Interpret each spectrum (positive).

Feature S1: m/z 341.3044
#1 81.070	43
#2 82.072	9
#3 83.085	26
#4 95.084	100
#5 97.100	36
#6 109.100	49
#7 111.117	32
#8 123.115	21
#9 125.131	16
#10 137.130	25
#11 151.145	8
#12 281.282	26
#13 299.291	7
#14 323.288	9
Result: The ion is C21H41O3+. (p = 0.99). Eluted at 7.5 min.
Fragment ions: 81.070 C6H9+ | 83.085 C6H11+ | 95.084 C7H11+ | 97.100 C7H13+ | 109.100 C8H13+ | 111.117 C8H15+ | 123.115 C9H15+ | 125.131 C9H17+ | 281.282 C19H37O+ | 299.291 C19H39O2+

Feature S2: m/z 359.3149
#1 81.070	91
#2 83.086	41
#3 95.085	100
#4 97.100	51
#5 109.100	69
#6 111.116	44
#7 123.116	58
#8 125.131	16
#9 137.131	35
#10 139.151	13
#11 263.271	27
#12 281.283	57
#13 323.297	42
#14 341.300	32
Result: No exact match. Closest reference: 2,4-dihydroxyheptadecyl acetate, CCCCCCCCCCCCCC(O)CC(O)COC(C)=O ([M+H]+ 331.2843), shifted by +28.0313 (+C2H4). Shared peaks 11, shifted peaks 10. Ion C21H43O4+, neutral C21H42O4. The link is tentative. Eluted at 7.5 min.
Fragment ions: 81.070 C6H9+ | 83.086 C6H11+ | 95.085 C7H11+ | 97.100 C7H13+ | 109.100 C8H13+ | 111.116 C8H15+ | 123.116 C9H15+ | 125.131 C9H17+ | 137.131 C10H17+ | 263.271 C19H35+ | 281.283 C19H37O+ | 341.300 C21H41O3+

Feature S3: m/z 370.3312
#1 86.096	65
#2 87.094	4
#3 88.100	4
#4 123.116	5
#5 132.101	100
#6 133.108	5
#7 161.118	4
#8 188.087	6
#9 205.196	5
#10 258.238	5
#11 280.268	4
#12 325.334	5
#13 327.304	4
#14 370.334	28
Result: Ion C22H44NO3+, likely [M+H]+ of C22H43NO3; structure open. Likely class: Carboxylic acids and derivatives. (p = 0.95). Eluted at 7.5 min.
Possible structures for C22H43NO3 [M+H]+ (probability): Leu-C16:0, CCCCCCCCCCCCCCCC(=O)NC(CC(C)C)C(=O)O: 0.19 | other: 0.81
Fragment ions: 86.096 C5H12N+ | 123.116 C9H15+ | 132.101 C6H14NO2+ | 370.334 C22H44NO3+ (precursor)

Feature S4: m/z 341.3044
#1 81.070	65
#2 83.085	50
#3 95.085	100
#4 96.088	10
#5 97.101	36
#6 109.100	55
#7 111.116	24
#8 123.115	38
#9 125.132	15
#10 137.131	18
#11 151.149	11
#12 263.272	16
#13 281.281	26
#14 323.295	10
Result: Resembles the [M+H-H2O]+ spectrum of 2,4-dihydroxyheptadecyl acetate (CCCCCCCCCCCCCC(O)CC(O)COC(C)=O, m/z 313.2737); the precursor differs by +C2H4. (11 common, 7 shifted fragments) Ion formula C21H41O3+. The link is tentative. May be an in-source fragment of S2. Eluted at 7.5 min.
Fragment ions: 81.070 C6H9+ | 83.085 C6H11+ | 95.085 C7H11+ | 97.101 C7H13+ | 109.100 C8H13+ | 111.116 C8H15+ | 123.115 C9H15+ | 125.132 C9H17+ | 137.131 C10H17+ | 263.272 C19H35+ | 281.281 C19H37O+

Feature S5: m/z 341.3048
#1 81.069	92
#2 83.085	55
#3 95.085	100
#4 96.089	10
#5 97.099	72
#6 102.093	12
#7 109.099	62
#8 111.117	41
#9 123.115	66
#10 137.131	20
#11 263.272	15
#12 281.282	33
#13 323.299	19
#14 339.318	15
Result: The ion is C21H41O3+. (p = 0.99) Possibly an in-source product of S2. Eluted at 7.6 min.
Fragment ions: 81.069 C6H9+ | 83.085 C6H11+ | 95.085 C7H11+ | 97.099 C7H13+ | 109.099 C8H13+ | 111.117 C8H15+ | 123.115 C9H15+ | 137.131 C10H17+ | 263.272 C19H35+ | 281.282 C19H37O+

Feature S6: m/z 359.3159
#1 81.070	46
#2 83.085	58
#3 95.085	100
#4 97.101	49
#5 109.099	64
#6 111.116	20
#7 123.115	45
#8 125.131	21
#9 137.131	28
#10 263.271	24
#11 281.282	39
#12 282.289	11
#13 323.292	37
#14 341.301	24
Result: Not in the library, but it fragments like Avocadene 1-acetate (C=CCCCCCCCCCCCC(O)CC(O)COC(C)=O) offset by +30.0470 = +C2H6. (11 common, 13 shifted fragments) That gives C21H42O4 ([M+H]+). Treat the relationship as a lead only. Eluted at 7.6 min.
Fragment ions: 81.070 C6H9+ | 83.085 C6H11+ | 95.085 C7H11+ | 97.101 C7H13+ | 109.099 C8H13+ | 111.116 C8H15+ | 123.115 C9H15+ | 125.131 C9H17+ | 137.131 C10H17+ | 263.271 C19H35+ | 281.282 C19H37O+ | 323.292 C21H39O2+ | 341.301 C21H41O3+

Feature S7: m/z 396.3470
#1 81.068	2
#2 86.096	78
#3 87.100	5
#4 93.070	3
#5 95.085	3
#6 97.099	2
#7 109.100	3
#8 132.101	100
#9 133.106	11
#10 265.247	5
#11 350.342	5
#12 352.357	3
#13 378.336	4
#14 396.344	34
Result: C24H45NO3, seen as [M+H]+: FA 18:1 amide of leucine. Belongs to N-acyl amide. Eluted at 7.6 min.
Fragment ions: 81.068 C6H9+ | 86.096 C5H12N+ | 93.070 C7H9+ | 95.085 C7H11+ | 97.099 C7H13+ | 109.100 C8H13+ | 132.101 C6H14NO2+ | 350.342 C23H44NO+ | 396.344 C24H46NO3+ (precursor)

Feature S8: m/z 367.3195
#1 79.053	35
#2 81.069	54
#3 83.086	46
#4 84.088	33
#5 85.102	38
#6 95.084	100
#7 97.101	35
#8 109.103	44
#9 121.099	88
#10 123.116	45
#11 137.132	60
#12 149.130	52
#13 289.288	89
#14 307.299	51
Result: Tentative composition C23H43O3+. (p = 0.83). Eluted at 7.6 min.
Fragment ions: 79.053 C6H7+ | 81.069 C6H9+ | 83.086 C6H11+ | 95.084 C7H11+ | 97.101 C7H13+ | 121.099 C9H13+ | 123.116 C9H15+ | 137.132 C10H17+ | 149.130 C11H17+ | 289.288 C21H37+ | 307.299 C21H39O+

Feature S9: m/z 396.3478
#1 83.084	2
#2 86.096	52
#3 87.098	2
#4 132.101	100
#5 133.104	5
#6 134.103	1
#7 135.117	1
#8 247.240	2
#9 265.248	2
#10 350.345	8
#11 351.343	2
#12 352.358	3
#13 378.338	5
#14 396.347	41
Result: Lipid FA 18:1 amide of leucine (C24H45NO3, [M+H]+), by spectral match. Eluted at 7.7 min.
Fragment ions: 83.084 C6H11+ | 86.096 C5H12N+ | 132.101 C6H14NO2+ | 135.117 C10H15+ | 247.240 C18H31+ | 396.347 C24H46NO3+ (precursor)

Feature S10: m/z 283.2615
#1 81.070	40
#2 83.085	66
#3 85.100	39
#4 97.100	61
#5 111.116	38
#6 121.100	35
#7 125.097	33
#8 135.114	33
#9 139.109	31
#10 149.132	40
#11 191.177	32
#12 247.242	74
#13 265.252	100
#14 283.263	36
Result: The ion is C18H35O2+. (p = 1.00). Eluted at 7.7 min.
Fragment ions: 81.070 C6H9+ | 83.085 C6H11+ | 85.100 C6H13+ | 97.100 C7H13+ | 111.116 C8H15+ | 121.100 C9H13+ | 125.097 C8H13O+ | 149.132 C11H17+ | 247.242 C18H31+ | 265.252 C18H33O+ | 283.263 C18H35O2+ (precursor)

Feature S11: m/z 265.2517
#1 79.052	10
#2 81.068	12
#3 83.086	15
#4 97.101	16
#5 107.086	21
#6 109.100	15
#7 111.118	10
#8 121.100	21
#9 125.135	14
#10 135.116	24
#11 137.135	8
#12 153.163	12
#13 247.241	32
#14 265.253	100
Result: The ion is C18H33O+. (p = 1.00). Eluted at 7.7 min.
Fragment ions: 79.052 C6H7+ | 83.086 C6H11+ | 97.101 C7H13+ | 107.086 C8H11+ | 109.100 C8H13+ | 121.100 C9H13+ | 135.116 C10H15+ | 153.163 C11H21+ | 247.241 C18H31+ | 265.253 C18H33O+ (precursor)

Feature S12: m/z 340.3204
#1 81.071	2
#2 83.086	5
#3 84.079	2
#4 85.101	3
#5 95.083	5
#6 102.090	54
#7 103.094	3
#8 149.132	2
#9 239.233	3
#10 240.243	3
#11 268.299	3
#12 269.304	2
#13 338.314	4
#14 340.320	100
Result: The ion is C21H42NO2+. (p = 1.00). Eluted at 7.8 min.
Fragment ions: 83.086 C6H11+ | 84.079 C5H10N+ | 85.101 C6H13+ | 102.090 C5H12NO+ | 268.299 C18H38N+ | 340.320 C21H42NO2+ (precursor)

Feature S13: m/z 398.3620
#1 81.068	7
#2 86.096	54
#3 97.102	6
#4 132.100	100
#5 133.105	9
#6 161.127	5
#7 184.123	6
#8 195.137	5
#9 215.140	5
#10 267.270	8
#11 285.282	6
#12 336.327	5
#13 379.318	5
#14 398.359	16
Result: Ion C24H48NO3+, likely [M+H]+ of C24H47NO3; structure open. Likely class: Carboxylic acids and derivatives. (p = 0.95). Eluted at 8.0 min.
Possible structures for C24H47NO3 [M+H]+ (probability): 4-methyl-2-(octadecanoylamino)pentanoic acid, CCCCCCCCCCCCCCCCCC(=O)NC(CC(C)C)C(=O)O: 0.35 | 3-methyl-2-(octadecanoylamino)pentanoic acid, CCCCCCCCCCCCCCCCCC(=O)NC(C(=O)O)C(C)CC: 0.05 | other: 0.60
Fragment ions: 81.068 C6H9+ | 86.096 C5H12N+ | 97.102 C7H13+ | 132.100 C6H14NO2+ | 195.137 C12H19O2+ | 336.327 C22H42NO+ | 398.359 C24H48NO3+ (precursor)

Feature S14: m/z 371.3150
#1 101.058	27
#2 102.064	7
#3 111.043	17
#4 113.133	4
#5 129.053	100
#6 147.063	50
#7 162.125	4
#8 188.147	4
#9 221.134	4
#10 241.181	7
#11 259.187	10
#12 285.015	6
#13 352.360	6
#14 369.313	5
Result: Tentative: Di(2-ethylhexyl) adipate (C22H42O4, [M+H]+), CCCCC(CC)COC(=O)CCCCC(=O)OCC(CC)CCCC, or a close isomer. Compound class: Lipids and lipid-like molecules > Fatty Acyls. Eluted at 8.3 min.
Fragment ions: 101.058 C5H9O2+ | 111.043 C6H7O2+ | 129.053 C6H9O3+ | 147.063 C6H11O4+ | 259.187 C14H27O4+

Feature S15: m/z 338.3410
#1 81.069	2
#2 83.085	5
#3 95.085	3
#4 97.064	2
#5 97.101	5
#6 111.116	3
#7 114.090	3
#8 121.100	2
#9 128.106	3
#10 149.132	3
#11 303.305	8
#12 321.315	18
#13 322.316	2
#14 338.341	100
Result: C22H43NO, seen as [M+H]+: FA 22:1 amide. The chain is known only by its carbons and double bonds. Eluted at 8.3 min.
Fragment ions: 81.069 C6H9+ | 83.085 C6H11+ | 95.085 C7H11+ | 97.064 C6H9O+ | 97.101 C7H13+ | 111.116 C8H15+ | 114.090 C6H12NO+ | 121.100 C9H13+ | 128.106 C7H14NO+ | 149.132 C11H17+ | 303.305 C22H39+ | 321.315 C22H41O+ | 338.341 C22H44NO+ (precursor)

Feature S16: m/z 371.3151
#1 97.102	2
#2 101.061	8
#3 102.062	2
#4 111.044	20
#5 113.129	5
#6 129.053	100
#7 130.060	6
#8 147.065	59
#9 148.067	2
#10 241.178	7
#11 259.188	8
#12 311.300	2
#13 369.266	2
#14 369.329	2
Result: C22H42O4, [M+H]+: Di(2-ethylhexyl) adipate or an isomer (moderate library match). CCCCC(CC)COC(=O)CCCCC(=O)OCC(CC)CCCC. (Fatty Acyls). Eluted at 8.3 min.
Fragment ions: 111.044 C6H7O2+ | 129.053 C6H9O3+ | 147.065 C6H11O4+ | 241.178 C14H25O3+ | 259.188 C14H27O4+

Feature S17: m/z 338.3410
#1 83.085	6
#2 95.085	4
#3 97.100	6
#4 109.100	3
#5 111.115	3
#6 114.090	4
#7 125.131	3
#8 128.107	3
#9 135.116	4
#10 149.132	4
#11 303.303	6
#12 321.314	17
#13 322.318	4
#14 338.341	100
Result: C22H43NO, seen as [M+H]+: FA 22:1 amide. Eluted at 8.3 min.
Fragment ions: 83.085 C6H11+ | 95.085 C7H11+ | 97.100 C7H13+ | 109.100 C8H13+ | 111.115 C8H15+ | 114.090 C6H12NO+ | 125.131 C9H17+ | 128.107 C7H14NO+ | 135.116 C10H15+ | 149.132 C11H17+ | 303.303 C22H39+ | 321.314 C22H41O+ | 338.341 C22H44NO+ (precursor)

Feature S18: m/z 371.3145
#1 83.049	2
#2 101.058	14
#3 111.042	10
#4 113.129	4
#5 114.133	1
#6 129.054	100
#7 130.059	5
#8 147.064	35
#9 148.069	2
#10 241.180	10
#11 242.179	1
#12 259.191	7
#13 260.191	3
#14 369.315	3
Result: [M+H]+ of C22H42O4. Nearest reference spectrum Di(2-ethylhexyl) adipate, CCCCC(CC)COC(=O)CCCCC(=O)OCC(CC)CCCC; the fit is partial, so an isomer is as likely. Eluted at 8.4 min.
Fragment ions: 101.058 C5H9O2+ | 111.042 C6H7O2+ | 129.054 C6H9O3+ | 147.064 C6H11O4+ | 241.180 C14H25O3+ | 259.191 C14H27O4+

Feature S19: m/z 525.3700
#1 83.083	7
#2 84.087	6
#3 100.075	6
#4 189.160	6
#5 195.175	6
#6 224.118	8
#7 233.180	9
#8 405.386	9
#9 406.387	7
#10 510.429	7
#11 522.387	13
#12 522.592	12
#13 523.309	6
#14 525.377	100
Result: No confident match or formula. Eluted at 8.6 min.

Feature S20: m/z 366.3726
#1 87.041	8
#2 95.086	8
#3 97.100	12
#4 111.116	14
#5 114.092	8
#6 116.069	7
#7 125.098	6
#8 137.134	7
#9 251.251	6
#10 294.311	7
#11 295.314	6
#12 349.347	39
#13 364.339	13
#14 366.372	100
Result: The ion is C24H48NO+. (p = 0.91). Eluted at 8.9 min.
Fragment ions: 95.086 C7H11+ | 97.100 C7H13+ | 111.116 C8H15+ | 114.092 C6H12NO+ | 294.311 C20H40N+ | 349.347 C24H45O+ | 366.372 C24H48NO+ (precursor)

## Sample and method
Organism: Homo sapiens
Mass spectrometer: maXis impact HD
Material: stool (fecal swab)
Extract: 90% ethanol-water
Method: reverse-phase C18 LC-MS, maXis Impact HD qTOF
Data set: American Gut Phase 1 - Metabolomics
Repository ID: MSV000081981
